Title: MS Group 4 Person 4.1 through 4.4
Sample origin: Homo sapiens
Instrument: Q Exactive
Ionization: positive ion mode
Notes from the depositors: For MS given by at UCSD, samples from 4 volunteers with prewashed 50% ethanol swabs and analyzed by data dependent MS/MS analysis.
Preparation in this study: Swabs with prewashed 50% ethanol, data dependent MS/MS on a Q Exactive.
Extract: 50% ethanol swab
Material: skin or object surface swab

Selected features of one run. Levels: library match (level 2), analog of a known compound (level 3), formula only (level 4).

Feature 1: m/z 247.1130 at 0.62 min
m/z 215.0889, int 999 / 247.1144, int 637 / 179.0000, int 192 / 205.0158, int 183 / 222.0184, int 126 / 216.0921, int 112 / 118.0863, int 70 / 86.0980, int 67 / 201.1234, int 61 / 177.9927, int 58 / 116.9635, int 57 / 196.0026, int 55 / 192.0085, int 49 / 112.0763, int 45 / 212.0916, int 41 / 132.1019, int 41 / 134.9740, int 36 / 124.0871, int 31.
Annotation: Unknown.

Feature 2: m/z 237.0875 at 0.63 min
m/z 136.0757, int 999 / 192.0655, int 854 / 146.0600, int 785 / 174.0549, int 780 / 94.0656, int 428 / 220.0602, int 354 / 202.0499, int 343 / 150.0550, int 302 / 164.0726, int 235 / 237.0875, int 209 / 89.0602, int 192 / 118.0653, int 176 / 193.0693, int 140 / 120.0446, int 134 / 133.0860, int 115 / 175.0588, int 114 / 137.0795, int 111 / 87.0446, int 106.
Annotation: Fragments: 192.0655 C10H10NO3+, 146.0600 C9H8NO+, 136.0757 C8H10NO+. [M+H]+ of C11H12N2O4. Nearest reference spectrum Formylkynurenine, NC(CC(=O)c1ccccc1NC=O)C(=O)O; the fit is partial, so an isomer is as likely. Belongs to Organic oxygen compounds / Organooxygen compounds.

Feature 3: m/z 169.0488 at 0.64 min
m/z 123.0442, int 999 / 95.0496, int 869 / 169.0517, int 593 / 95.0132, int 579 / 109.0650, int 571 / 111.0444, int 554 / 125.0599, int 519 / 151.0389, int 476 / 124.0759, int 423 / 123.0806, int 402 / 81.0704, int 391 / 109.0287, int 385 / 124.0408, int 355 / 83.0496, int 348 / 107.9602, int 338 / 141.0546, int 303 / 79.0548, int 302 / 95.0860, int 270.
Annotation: No annotation.

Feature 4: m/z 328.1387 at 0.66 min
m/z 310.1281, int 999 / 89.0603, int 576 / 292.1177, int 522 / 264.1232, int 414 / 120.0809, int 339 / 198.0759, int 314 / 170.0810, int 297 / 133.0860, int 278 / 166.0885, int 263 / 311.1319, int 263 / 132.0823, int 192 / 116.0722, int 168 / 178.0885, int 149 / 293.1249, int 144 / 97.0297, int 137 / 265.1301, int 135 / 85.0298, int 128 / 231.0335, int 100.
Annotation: Fragment formulas: 310.1281 C15H20NO6+, 89.0603 C4H9O2+. Likely formula C15H21NO7 ([M+H]+, ion C15H22NO7+). Confidence 0.84.
Ranked candidates for C15H21NO7 [M+H]+: O=CC(NC(Cc1ccccc1)C(=O)O)C(O)C(O)C(O)CO 0.14 | something else 0.86

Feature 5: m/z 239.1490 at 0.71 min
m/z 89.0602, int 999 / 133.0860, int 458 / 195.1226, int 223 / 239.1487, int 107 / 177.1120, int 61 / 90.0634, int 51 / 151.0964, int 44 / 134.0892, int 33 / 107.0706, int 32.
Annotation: Fragment formulas: 195.1226 C8H19O5+, 151.0964 C6H15O4+, 89.0602 C4H9O2+. Composition C10H23O6+; not identified further. Likely class: Organooxygen compounds. May be an in-source fragment. Confidence 1.00.

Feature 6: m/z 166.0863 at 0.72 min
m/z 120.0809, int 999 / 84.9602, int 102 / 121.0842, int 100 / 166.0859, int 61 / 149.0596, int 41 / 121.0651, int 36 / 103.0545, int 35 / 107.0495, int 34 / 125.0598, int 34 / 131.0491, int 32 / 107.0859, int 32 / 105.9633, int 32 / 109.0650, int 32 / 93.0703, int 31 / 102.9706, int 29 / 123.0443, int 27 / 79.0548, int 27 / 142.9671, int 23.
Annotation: Assigned ions: 149.0596 C9H9O2+, 120.0809 C8H10N+. Composition C9H12NO2+; not identified further. Confidence 1.00.

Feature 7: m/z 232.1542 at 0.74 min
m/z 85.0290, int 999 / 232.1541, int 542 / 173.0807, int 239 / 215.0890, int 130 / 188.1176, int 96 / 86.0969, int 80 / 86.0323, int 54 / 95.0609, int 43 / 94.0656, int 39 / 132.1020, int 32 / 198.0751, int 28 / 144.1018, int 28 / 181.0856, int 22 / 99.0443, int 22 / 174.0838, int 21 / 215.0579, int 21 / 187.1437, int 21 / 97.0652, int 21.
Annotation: acylcarnitine; CAR 4:0; C11H21NO4; [M+H]+.

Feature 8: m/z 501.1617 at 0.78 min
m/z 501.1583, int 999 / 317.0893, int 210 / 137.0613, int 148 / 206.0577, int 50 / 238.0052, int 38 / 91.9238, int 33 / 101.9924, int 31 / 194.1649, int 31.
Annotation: No confident match or formula.

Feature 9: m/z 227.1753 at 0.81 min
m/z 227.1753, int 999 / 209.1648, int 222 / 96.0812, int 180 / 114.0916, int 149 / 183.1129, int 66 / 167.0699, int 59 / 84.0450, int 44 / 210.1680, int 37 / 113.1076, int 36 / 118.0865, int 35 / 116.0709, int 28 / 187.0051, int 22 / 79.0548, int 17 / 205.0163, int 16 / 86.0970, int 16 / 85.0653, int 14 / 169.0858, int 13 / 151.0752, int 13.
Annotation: Composition C12H23N2O2+; not identified further. Confidence 0.99.

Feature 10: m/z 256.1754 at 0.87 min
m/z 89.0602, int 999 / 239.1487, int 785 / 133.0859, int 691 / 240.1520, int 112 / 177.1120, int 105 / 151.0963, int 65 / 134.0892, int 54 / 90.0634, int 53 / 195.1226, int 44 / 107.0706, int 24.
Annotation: Assigned ions: 239.1487 C10H23O6+, 195.1226 C8H19O5+, 151.0963 C6H15O4+, 89.0602 C4H9O2+. [M+NH4]+ of C10H22O6: pentaethylene glycol, OCCOCCOCCOCCOCCO. Likely class: Organooxygen compounds. Confidence 0.91.
Ranked candidates for C10H22O6 [M+NH4]+: pentaethylene glycol, OCCOCCOCCOCCOCCO 0.91 | something else 0.09

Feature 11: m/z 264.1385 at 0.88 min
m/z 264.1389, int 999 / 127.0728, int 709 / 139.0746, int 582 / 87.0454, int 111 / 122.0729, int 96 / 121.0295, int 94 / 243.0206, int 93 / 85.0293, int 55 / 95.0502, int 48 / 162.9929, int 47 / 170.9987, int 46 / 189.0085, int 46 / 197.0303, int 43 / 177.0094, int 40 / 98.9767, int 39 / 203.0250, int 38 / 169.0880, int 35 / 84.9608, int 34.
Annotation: Not annotated.

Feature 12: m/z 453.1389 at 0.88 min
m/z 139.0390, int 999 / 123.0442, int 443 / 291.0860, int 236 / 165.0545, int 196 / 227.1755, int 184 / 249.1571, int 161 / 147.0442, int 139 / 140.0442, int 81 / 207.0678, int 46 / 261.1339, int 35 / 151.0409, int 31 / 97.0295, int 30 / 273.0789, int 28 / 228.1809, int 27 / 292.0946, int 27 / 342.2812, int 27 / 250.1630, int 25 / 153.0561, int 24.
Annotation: Likely formula C21H24O11 ([M+H]+, ion C21H25O11+). Likely class: Flavonoids. Confidence 0.96.
Ranked candidates for C21H24O11 [M+H]+: Catechin 7-O-glucopyranoside, OCC1OC(Oc2cc(O)c3c(c2)OC(c2ccc(O)c(O)c2)C(O)C3)C(O)C(O)C1O 0.50 | Catechin-5-O-glucoside, OCC1OC(Oc2cc(O)cc3c2CC(O)C(c2ccc(O)c(O)c2)O3)C(O)C(O)C1O 0.17 | Catechin 4'-O-glucopyranoside, OCC1OC(Oc2ccc(C3Oc4cc(O)cc(O)c4CC3O)cc2O)C(O)C(O)C1O 0.07 | Catechin 3'-glucoside, OCC1OC(Oc2cc(C3Oc4cc(O)cc(O)c4CC3O)ccc2O)C(O)C(O)C1O 0.05 | something else 0.21

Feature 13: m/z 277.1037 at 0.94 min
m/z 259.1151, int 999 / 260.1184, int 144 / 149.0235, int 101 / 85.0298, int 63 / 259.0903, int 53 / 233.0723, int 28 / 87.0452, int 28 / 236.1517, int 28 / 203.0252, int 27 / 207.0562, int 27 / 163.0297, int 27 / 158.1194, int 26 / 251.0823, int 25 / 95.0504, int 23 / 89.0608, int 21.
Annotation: No annotation.

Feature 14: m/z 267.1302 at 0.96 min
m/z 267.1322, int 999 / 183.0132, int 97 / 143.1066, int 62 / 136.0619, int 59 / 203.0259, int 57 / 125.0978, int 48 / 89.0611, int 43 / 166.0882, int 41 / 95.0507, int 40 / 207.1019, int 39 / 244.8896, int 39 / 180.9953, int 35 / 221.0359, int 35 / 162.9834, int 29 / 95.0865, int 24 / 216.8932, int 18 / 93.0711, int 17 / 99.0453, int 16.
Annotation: Not annotated.

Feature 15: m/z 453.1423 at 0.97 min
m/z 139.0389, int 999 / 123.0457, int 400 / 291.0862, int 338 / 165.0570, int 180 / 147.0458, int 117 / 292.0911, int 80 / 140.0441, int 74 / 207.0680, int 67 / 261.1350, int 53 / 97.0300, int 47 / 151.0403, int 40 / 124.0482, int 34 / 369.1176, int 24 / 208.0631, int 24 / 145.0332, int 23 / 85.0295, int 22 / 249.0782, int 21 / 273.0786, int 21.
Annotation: Unassigned.

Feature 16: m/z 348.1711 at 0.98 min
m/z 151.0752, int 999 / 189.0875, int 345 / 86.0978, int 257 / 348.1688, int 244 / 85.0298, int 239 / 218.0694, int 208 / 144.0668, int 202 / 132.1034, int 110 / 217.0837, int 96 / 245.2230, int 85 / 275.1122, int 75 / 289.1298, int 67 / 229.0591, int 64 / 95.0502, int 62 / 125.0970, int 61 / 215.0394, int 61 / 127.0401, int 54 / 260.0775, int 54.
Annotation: No confident match or formula.

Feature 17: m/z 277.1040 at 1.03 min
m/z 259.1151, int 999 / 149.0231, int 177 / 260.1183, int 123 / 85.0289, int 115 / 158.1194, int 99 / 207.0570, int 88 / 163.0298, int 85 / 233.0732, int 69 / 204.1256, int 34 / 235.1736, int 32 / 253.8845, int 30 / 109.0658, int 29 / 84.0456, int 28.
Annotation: Unknown.

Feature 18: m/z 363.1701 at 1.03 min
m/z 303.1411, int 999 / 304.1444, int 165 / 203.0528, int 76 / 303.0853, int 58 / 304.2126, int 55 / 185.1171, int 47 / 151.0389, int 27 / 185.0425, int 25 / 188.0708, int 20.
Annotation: No confident match or formula.

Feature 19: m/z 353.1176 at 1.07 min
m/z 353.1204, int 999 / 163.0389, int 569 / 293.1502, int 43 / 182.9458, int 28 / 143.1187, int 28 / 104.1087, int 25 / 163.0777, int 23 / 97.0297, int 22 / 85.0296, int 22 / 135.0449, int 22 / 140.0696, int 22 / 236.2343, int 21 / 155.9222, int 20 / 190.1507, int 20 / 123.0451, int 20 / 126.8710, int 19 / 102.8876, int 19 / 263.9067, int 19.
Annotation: Not annotated.

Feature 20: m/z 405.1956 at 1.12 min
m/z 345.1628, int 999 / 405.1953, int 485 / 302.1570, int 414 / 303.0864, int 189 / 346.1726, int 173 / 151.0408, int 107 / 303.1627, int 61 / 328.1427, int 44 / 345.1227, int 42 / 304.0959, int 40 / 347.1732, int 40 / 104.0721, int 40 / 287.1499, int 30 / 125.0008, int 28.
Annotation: No annotation.

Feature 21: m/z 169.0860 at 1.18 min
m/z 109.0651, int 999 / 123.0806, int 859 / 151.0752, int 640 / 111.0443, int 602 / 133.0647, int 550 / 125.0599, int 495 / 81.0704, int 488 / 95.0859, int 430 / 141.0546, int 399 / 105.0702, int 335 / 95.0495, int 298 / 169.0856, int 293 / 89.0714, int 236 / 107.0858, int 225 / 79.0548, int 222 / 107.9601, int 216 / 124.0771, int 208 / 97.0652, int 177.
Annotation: Peaks explained: 123.0806 C8H11O+, 109.0651 C7H9O+. Composition C9H13O3+; not identified further. Confidence 1.00.
Ranked candidates for C9H12O3 [M+H]+: 3-methyl-2-(3-oxobutyl)-2H-furan-5-one, CC(=O)CCC1OC(=O)C=C1C 0.18 | Epoxyoxophorone, CC1(C)CC(=O)C2OC2(C)C1=O 0.04 | 2-(3-oxobutyl)cyclopentane-1,3-dione, CC(=O)CCC1C(=O)CCC1=O 0.03 | CC(=O)CCC1=C(C)COC1=O (in silico) 0.03 | something else 0.72

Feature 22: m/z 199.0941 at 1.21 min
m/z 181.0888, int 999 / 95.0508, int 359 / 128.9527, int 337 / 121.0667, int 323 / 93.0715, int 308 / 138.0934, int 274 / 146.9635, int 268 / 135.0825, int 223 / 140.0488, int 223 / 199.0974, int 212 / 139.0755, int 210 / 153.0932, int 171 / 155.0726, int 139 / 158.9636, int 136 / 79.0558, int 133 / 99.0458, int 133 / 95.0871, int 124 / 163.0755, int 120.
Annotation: No confident match or formula.

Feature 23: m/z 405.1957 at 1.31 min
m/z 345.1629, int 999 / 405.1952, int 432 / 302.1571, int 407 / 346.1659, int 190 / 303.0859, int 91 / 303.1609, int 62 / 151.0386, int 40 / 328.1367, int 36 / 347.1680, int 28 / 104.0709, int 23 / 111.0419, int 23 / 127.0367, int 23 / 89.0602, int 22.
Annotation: No confident match or formula.

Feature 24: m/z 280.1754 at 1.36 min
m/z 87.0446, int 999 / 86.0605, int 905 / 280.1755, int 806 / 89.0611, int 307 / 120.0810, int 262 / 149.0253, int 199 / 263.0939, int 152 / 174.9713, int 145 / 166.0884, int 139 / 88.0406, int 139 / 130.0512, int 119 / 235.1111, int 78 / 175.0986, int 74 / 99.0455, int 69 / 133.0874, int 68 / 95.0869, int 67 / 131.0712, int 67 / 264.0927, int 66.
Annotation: Composition C12H26NO6+; not identified further. This ion alone may not settle the call. Confidence 0.94.

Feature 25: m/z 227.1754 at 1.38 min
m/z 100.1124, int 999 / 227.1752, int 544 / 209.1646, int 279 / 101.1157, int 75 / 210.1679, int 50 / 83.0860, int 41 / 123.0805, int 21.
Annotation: Composition C12H23N2O2+; not identified further. Confidence 1.00.

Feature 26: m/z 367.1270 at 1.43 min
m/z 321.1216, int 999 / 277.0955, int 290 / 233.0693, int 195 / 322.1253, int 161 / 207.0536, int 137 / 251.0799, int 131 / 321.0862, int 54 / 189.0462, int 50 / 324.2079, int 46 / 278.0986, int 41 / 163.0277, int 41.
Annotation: Not annotated.

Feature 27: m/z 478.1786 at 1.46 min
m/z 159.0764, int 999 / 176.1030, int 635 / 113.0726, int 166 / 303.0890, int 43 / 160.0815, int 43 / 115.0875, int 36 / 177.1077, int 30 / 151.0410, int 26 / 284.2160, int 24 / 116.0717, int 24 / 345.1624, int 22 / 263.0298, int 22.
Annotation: Unassigned.

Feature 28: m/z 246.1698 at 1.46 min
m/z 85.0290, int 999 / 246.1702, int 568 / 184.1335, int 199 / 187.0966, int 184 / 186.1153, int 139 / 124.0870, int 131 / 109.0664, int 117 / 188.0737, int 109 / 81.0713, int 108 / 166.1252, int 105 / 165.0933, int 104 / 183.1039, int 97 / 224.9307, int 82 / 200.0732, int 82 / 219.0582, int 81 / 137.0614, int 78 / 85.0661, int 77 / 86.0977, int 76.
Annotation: Composition C12H24NO4+; not identified further. Confidence 1.00.

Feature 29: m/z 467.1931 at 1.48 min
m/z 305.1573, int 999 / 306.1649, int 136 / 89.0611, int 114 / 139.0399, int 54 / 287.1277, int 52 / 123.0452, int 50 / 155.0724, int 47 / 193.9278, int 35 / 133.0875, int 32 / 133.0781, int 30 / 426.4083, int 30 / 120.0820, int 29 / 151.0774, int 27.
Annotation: Not annotated.
